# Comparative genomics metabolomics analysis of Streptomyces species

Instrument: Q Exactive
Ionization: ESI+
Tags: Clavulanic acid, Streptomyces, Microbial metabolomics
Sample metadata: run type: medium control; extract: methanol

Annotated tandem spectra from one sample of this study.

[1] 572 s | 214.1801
81.0705 13 C6H9+
83.0861 4 C6H11+
84.0814 10 C5H10N+
85.0654 15 C5H9O+
94.0657 5 C6H8N+
95.0496 10 C6H7O+
95.0860 20 C7H11+
97.1017 5 C7H13+
109.1016 11 C8H13+
112.0760 100 C6H10NO+
123.1170 47 C9H15+ loss of C3H9NO2
137.0961 6 C9H13O+ loss of C3H11NO
149.9402 5
151.1482 27 C11H19+ loss of CH5NO2
172.1694 5 C10H22NO+ loss of C2H2O
179.1429 5 C12H19O+ loss of H2O + NH3
196.1697 21 C12H22NO+ loss of H2O
Interpretation: The ion is C12H24NO2+. (p = 0.98)

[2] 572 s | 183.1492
72.0814 100 C4H10N+
113.9640 16
118.9676 10
131.9743 10
156.1383 9 C9H18NO+ loss of HCN
Interpretation: The ion is C10H19N2O+. Possibly formed in the source. (p = 1.00)

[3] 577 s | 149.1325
79.0548 15 C6H7+ loss of C5H10
81.0705 6 C6H9+ loss of C5H8
91.0547 14 C7H7+ loss of C4H10
93.0340 14
93.0704 67 C7H9+ loss of C4H8
95.0495 4
105.0703 15 C8H9+ loss of C3H8
107.0859 100 C8H11+ loss of C3H6
111.0444 15
121.0287 96
121.0397 15
121.1014 57 C9H13+ loss of C2H4
126.0551 4
149.1325 57 C11H17+ precursor
Interpretation: The ion is C11H17+. (p = 0.99)

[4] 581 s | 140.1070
74.0971 100 C4H12N+ loss of C4H2O
95.0860 21 C7H11+ loss of CH3NO
114.0893 12
116.9723 81
123.0807 10 C8H11O+ loss of NH3
140.1068 16 C8H14NO+ precursor
Interpretation: The ion is C8H14NO+. (p = 0.98)

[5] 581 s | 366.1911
81.0341 12 C5H5O+
81.0705 6 C6H9+
95.0860 17 C7H11+
112.0396 6 C5H6NO2+
123.0807 42 C8H11O+
138.0187 100 C6H4NO3+
138.0914 48 C8H12NO+
140.0342 6 C6H6NO3+
154.0500 13 C7H8NO3+
156.0292 44 C6H6NO4+
198.1124 10 C10H16NO3+
224.0923 8 C11H14NO4+
234.1125 43 C13H16NO3+
242.1023 44 C11H16NO5+
252.0864 21 C12H14NO5+
256.1221 7
270.0973 21 C12H16NO6+ loss of C7H12
288.1066 6
320.1855 41 C18H26NO4+ loss of CH2O2
330.1688 6
348.1802 19
366.1910 54 C19H28NO6+ precursor
Interpretation: Ion C19H28NO6+, likely [M+H]+ of C19H27NO6; structure open. (p = 0.98).
Candidates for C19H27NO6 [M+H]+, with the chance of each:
  Harzianic acid, CCCC=CC=CC(O)=C1C(=O)C(CC(O)(C(=O)O)C(C)C)N(C)C1=O, p=0.45
  other, p=0.55

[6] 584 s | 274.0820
70.0658 7
88.0762 14
102.0918 5
106.0865 7
161.0709 60 C9H9N2O+
171.0554 14 C10H7N2O+
186.0662 13 C10H8N3O+ loss of C3H4O3
188.0819 72 C10H10N3O+ loss of C3H2O3
214.0612 12 C11H8N3O2+ loss of C2H4O2
232.0716 100 C11H10N3O3+ loss of C2H2O
256.0727 4 C13H10N3O3+ loss of H2O
256.2630 8
274.0841 11 C13H12N3O4+ precursor
Interpretation: Ion C13H12N3O4+, likely [M+H]+ of C13H11N3O4; structure open. (p = 0.88)

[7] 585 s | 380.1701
79.0549 19 C6H7+
88.0399 15 C3H6NO2+
91.0547 18 C7H7+
93.0704 100 C7H9+
105.0704 13 C8H9+
107.0496 21 C7H7O+
110.0970 14 C7H12N+
133.0649 13 C9H9O+
135.0805 44 C9H11O+
138.0552 17 C7H8NO2+
154.0867 11 C8H12NO2+
161.0598 22 C10H9O2+
166.0860 16 C9H12NO2+
179.0703 18 C10H11O3+
200.0916 19 C9H14NO4+
202.1076 19 C9H16NO4+
218.1177 88 C13H16NO2+
236.1280 31 C13H18NO3+
272.1651 10 C17H22NO2+
282.0966 12
362.1600 34 C19H24NO6+ loss of H2O
380.1708 55 C19H26NO7+ precursor
Interpretation: Ion C19H26NO7+, likely [M+H]+ of C19H25NO7; structure open. (p = 0.79)

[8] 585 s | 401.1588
81.0340 6 C5H5O+
91.0549 7 C7H7+
119.0494 100 C8H7O+
120.0527 58
222.0742 9
Interpretation: Ion C22H25O7+, likely [M+H]+ of C22H24O7; structure open. Likely class: Benzene and substituted derivatives. (p = 0.92)

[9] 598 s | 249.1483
81.0705 4 C6H9+
83.0497 9 C5H7O+
91.0547 6 C7H7+
93.0703 6 C7H9+
97.0653 8 C6H9O+
105.0702 8 C8H9+
107.0859 4 C8H11+
111.0443 5 C6H7O2+
119.0858 10 C9H11+
121.1014 4 C9H13+
133.1014 5 C10H13+
139.1117 18 C9H15O+
143.0858 5 C11H11+
145.1015 7 C11H13+
147.0804 4 C10H11O+
163.1118 6 C11H15O+ loss of C4H6O2
185.1325 8 C14H17+ loss of CH2O2 + H2O
189.1277 4 C13H17O+ loss of C2H4O2
203.1431 7 C14H19O+ loss of CH2O2
213.1273 6 C15H17O+ loss of 2 H2O
231.1379 20 C15H19O2+ loss of H2O
249.1483 100 C15H21O3+ precursor
Interpretation: Ion C15H21O3+, likely [M+H]+ of C15H20O3; structure open. (p = 0.97)

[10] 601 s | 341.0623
70.0658 11 C4H8N+
70.9957 13 C3H3S+
82.0657 10 C5H8N+
90.0377 3 C3H8NS+
94.0656 11 C6H8N+
95.0735 5
97.0112 3 C5H5S+
99.0268 5 C5H7S+
100.0220 14 C4H6NS+
128.0530 74 C6H10NS+
136.0394 10 C7H6NO2+
144.0476 7 C6H10NOS+
146.0271 59 C5H8NO2S+
153.0007 5 C7H5O2S+
172.0426 82 C7H10NO2S+
196.0428 10 C9H10NO2S+
206.0271 56 C10H8NO2S+
341.0622 100 C14H17N2O4S2+ precursor
Interpretation: Ion C14H17N2O4S2+, likely [M+H]+ of C14H16N2O4S2; structure open. Likely class: Carboxylic acids and derivatives. (p = 0.98)

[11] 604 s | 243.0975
73.0291 8 C3H5O2+
81.0706 6 C6H9+
83.0135 4 C4H3O2+
84.0449 14 C4H6NO+
97.1016 4 C7H13+
98.1049 4
100.0398 11 C4H6NO2+
110.0603 17 C6H8NO+
112.0397 100 C5H6NO2+
126.0554 8 C6H8NO2+
144.0656 16 C6H10NO3+ loss of C4H5NO2
154.0499 47 C7H8NO3+ loss of C3H7NO2
171.0761 18 C7H11N2O3+ loss of C3H4O2
172.0607 8 C7H10NO4+ loss of C3H5NO
181.0974 7 C9H13N2O2+ loss of CH2O3
183.0767 30 C8H11N2O3+ loss of C2H4O2
225.0871 32 C10H13N2O4+ loss of H2O
243.0980 49 C10H15N2O5+ precursor
Interpretation: Ion C10H15N2O5+, likely [M+H]+ of C10H14N2O5; structure open. (p = 0.82)

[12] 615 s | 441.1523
91.0548 4 C7H7+
119.0495 100 C8H7O+
123.0416 8 C5H8NaO2+
137.0593 4 C8H9O2+
305.0999 43 C14H18NaO6+
423.2848 5
441.1506 88 C22H26NaO8+ precursor
Interpretation: Ion C22H26NaO8+, likely [M+Na]+ of C22H26O8; structure open. Likely class: Benzene and substituted derivatives. (p = 0.95)

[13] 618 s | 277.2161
79.0550 23 C6H7+
81.0706 28 C6H9+
91.0547 15 C7H7+
93.0704 42 C7H9+
95.0860 22 C7H11+
105.0703 20 C8H9+
107.0859 22 C8H11+
109.1015 17 C8H13+
119.0858 21 C9H11+
121.1014 27 C9H13+
131.0857 10 C10H11+
133.1014 20 C10H13+
135.1169 21 C10H15+
147.1172 18 C11H15+
149.1324 11 C11H17+
161.1322 9 C12H17+
175.1118 8 C12H15O+
175.1479 10 C13H19+
207.1382 10 C13H19O2+ loss of C5H10
221.1532 10 C14H21O2+ loss of C4H8
259.2065 9 C18H27O+ loss of H2O
277.2162 100 C18H29O2+ precursor
Interpretation: The ion is C18H29O2+. (p = 1.00)

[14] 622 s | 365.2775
81.0704 3 C6H9+
85.1017 2 C6H13+
93.0706 2 C7H9+
95.0860 4 C7H11+
97.1015 2 C7H13+
109.1015 2 C8H13+
119.0858 2 C9H11+
121.1017 2 C9H13+
126.0527 36 C4H9NNaO2+
170.0447 3
171.0479 3
219.1124 2
240.2322 29 C15H30NO+
248.1277 2
249.1321 4
262.2141 33 C15H29NNaO+
307.2718 40 C17H36N2NaO+ loss of C2H2O2
365.2769 100 C19H38N2NaO3+ precursor
Interpretation: [M+Na]+ of C19H38N2O3: Lauramidopropyl betaine, CCCCCCCCCCCC(=O)NCCC[N+](C)(C)CC(=O)[O-], or an isomer much like it. Likely class: Carboxylic acids and derivatives. (p = 0.91).
Candidates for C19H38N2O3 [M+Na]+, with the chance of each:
  Lauramidopropyl betaine, CCCCCCCCCCCC(=O)NCCC[N+](C)(C)CC(=O)[O-], p=0.91
  other, p=0.09

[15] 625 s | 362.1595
81.0705 7 C6H9+
95.0859 7 C7H11+
108.0812 6 C7H10N+
123.0809 6 C8H11O+
126.0554 6 C6H8NO2+
138.0551 9 C7H8NO2+
152.0344 14 C7H6NO3+
170.0448 100 C7H8NO4+
180.0659 14 C9H10NO3+
204.0661 11 C11H10NO3+
219.1211 6
222.0762 26 C11H12NO4+
230.1179 17 C14H16NO2+
248.1280 74 C14H18NO3+
250.0716 12 C12H12NO5+
328.1541 17
346.1659 6
Interpretation: The ion is C19H24NO6+. (p = 0.93)

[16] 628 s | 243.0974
73.0291 6 C3H5O2+
84.0450 17 C4H6NO+
100.0397 8 C4H6NO2+
110.0604 15 C6H8NO+
112.0397 100 C5H6NO2+
126.0551 9 C6H8NO2+
144.0656 15 C6H10NO3+ loss of C4H5NO2
153.0657 5 C7H9N2O2+ loss of C3H6O3
154.0498 45 C7H8NO3+ loss of C3H7NO2
171.0765 17 C7H11N2O3+ loss of C3H4O2
172.0604 10 C7H10NO4+ loss of C3H5NO
181.0973 8 C9H13N2O2+ loss of CH2O3
183.0765 32 C8H11N2O3+ loss of C2H4O2
225.0870 34 C10H13N2O4+ loss of H2O
243.0977 49 C10H15N2O5+ precursor
Interpretation: The ion is C10H15N2O5+. (p = 0.99)

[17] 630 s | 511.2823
81.0707 19 C6H9+
93.0704 21 C7H9+
95.0861 20 C7H11+
100.0398 100 C4H6NO2+
105.0703 20 C8H9+
107.0860 19 C8H11+
109.1017 40 C8H13+
121.1016 26 C9H13+
123.1169 16 C9H15+
138.0549 88 C7H8NO2+
143.0861 15 C11H11+
215.0164 65
293.1895 17
319.2241 48 C15H31N2O5+
320.1999 15 C19H28O4+•
338.2125 31 C22H28NO2+
394.2385 49 C25H32NO3+
412.2481 55 C25H34NO4+ loss of C4H5NO2
420.2166 24 C26H30NO4+ loss of C3H9NO2
457.2484 16 C29H33N2O3+ loss of 3 H2O
475.2585 60
493.2706 40 C29H37N2O5+ loss of H2O
Interpretation: Ion C29H39N2O6+, likely [M+H]+ of C29H38N2O6; structure open. (p = 0.90)

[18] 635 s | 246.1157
76.0221 11 C2H6NS+
81.0705 6 C6H9+
97.1017 11 C7H13+
125.0963 100 C8H13O+
246.1147 14 C11H20NO3S+ precursor
Interpretation: Ion C11H20NO3S+, likely [M+H]+ of C11H19NO3S; structure open. (p = 0.98)

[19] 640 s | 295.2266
71.0862 43
79.0548 22 C6H7+
81.0705 27 C6H9+
91.0545 14 C7H7+
93.0705 28 C7H9+
95.0861 24 C7H11+
99.0809 33 C6H11O+
105.0703 16 C8H9+
107.0859 15 C8H11+
119.0858 19 C9H11+
121.1016 19 C9H13+
133.1013 19 C10H13+
135.1168 15 C10H15+
145.1012 100 C11H13+
159.1166 21 C12H15+
161.1324 15 C12H17+
163.1117 30 C11H15O+
171.1170 16
241.1952 29 C18H25+ loss of 3 H2O
259.2058 48 C18H27O+ loss of 2 H2O
277.2161 62 C18H29O2+ loss of H2O
295.2231 23
Interpretation: Level 3: related to FA 18:2;O, with -H2 (-2.0157 Da). (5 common, 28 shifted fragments) Ion C18H31O3+, neutral C18H30O3. Suggests two fewer hydrogens (one more ring or double bond). The link is tentative.

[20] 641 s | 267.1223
81.0341 6 C5H5O+
83.0497 17 C5H7O+
85.0290 19 C4H5O2+
91.0395 8 C3H7O3+
91.0547 7 C7H7+
93.0704 49 C7H9+
99.0446 5 C5H7O2+
105.0703 12 C8H9+
111.0445 12 C6H7O2+
121.0650 100 C8H9O+
129.0548 14 C6H9O3+
147.0652 12 C6H11O4+
267.1201 10 C14H19O5+ precursor
Interpretation: The ion is C14H19O5+. (p = 1.00).
Candidates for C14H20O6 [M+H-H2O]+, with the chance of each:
  Cc1ccc(C2OC(CO)C(O)C(C(O)CO)O2)cc1, p=0.06
  Cc1ccc(C2OCC(O)C(C(O)C(O)CO)O2)cc1, p=0.06
  other, p=0.88

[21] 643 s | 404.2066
93.0704 13 C7H9+
95.0861 4 C7H11+
105.0703 100 C8H9+
121.0651 41 C8H9O+
129.0551 5 C6H9O3+
Interpretation: Ion C22H30NO6+, likely [M+NH4]+ of C22H26O6; structure open. (p = 0.96).
Candidates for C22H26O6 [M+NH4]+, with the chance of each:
  Cc1ccc(C2OC3COC(c4ccc(C)cc4)OC3C(C(O)CO)O2)cc1, p=0.47
  Cc1ccc(C2OCC(C(O)C(O)C3COC(c4ccc(C)cc4)O3)O2)cc1, p=0.09
  Cc1ccccc1C1OC2COC(c3ccccc3C)OC2C(C(O)CO)O1, p=0.04
  Cc1ccc(C2OCC(C3OC(c4ccc(C)cc4)OC3C(O)CO)O2)cc1, p=0.03
  other, p=0.37

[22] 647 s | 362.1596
81.0705 8 C6H9+
95.0860 4 C7H11+
108.0813 7 C7H10N+
126.0554 6 C6H8NO2+
138.0550 12 C7H8NO2+
152.0343 11 C7H6NO3+
170.0448 100 C7H8NO4+
180.0653 11 C9H10NO3+
204.0657 13 C11H10NO3+
222.0764 22 C11H12NO4+
230.1177 22 C14H16NO2+
248.1281 75 C14H18NO3+
250.0715 13 C12H12NO5+
328.1546 15
Interpretation: The ion is C19H24NO6+. (p = 0.93)

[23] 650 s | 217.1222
80.9485 12
83.0498 13 C5H7O+
86.0605 7
111.0444 100 C6H7O2+
119.0856 9 C9H11+ loss of C5H6O2
131.0856 18 C10H11+ loss of C4H6O2
133.0650 6 C9H9O+ loss of C5H8O
133.1012 8 C10H13+ loss of C4H4O2
142.0777 16 C11H10+•
143.0852 8 C11H11+ loss of C3H6O2
156.0934 37 C12H12+•
157.0414 26
157.1013 72 C12H13+ loss of C2H4O2
159.0807 7 C11H11O+ loss of C3H6O
161.0963 6 C11H13O+ loss of C3H4O
171.1168 76 C13H15+ loss of CH2O2
173.1327 11 C13H17+ loss of CO2
175.1118 15 C12H15O+ loss of C2H2O
189.1274 43 C13H17O+ loss of CO
199.1117 35 C14H15O+ loss of H2O
199.1486 6
217.1225 60 C14H17O2+ precursor
Interpretation: The ion is C14H17O2+. (p = 1.00)

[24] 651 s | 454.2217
91.0547 19 C7H7+
93.0707 16 C7H9+
96.0449 14 C5H6NO+
105.0706 19 C8H9+
107.0859 73 C8H11+
109.0651 17 C7H9O+
110.0604 14 C6H8NO+
119.0858 18 C9H11+
131.0856 28 C10H11+
152.0343 25 C7H6NO3+
159.1169 100 C12H15+
169.1012 22 C13H13+
172.0884 79 C12H12O+•
187.1118 71 C13H15O+
232.0605 16 C12H10NO4+
286.1065 16
314.1022 16 C17H16NO5+
338.1392 19 C20H20NO4+
376.1898 26 C21H28O6+•
386.1733 24 C22H26O6+•
404.1861 60 C25H26NO4+ loss of CH6O2
422.1965 65 C25H28NO5+ loss of CH4O
Interpretation: The ion is C26H32NO6+. (p = 0.94)

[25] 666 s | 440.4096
71.0862 2 C5H11+
81.0705 5 C6H9+
83.0862 3 C6H11+
84.0814 7 C5H10N+
85.0654 10 C5H9O+
95.0860 3 C7H11+
102.0918 26 C5H12NO+
123.1171 4 C9H15+
283.2631 58 C18H35O2+
300.2896 7 C18H38NO2+
340.3210 56 C21H42NO2+
440.4098 100 C27H54NO3+ precursor
Interpretation: Ion C27H54NO3+, likely [M+H]+ of C27H53NO3; structure open. Likely class: Fatty Acyls. (p = 0.97).
Candidates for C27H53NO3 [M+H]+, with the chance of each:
  CCCCCCCCCCCCCCCC(=O)OCCN1C(C)(C)CC(O)CC1(C)C (in silico), p=0.20
  other, p=0.80
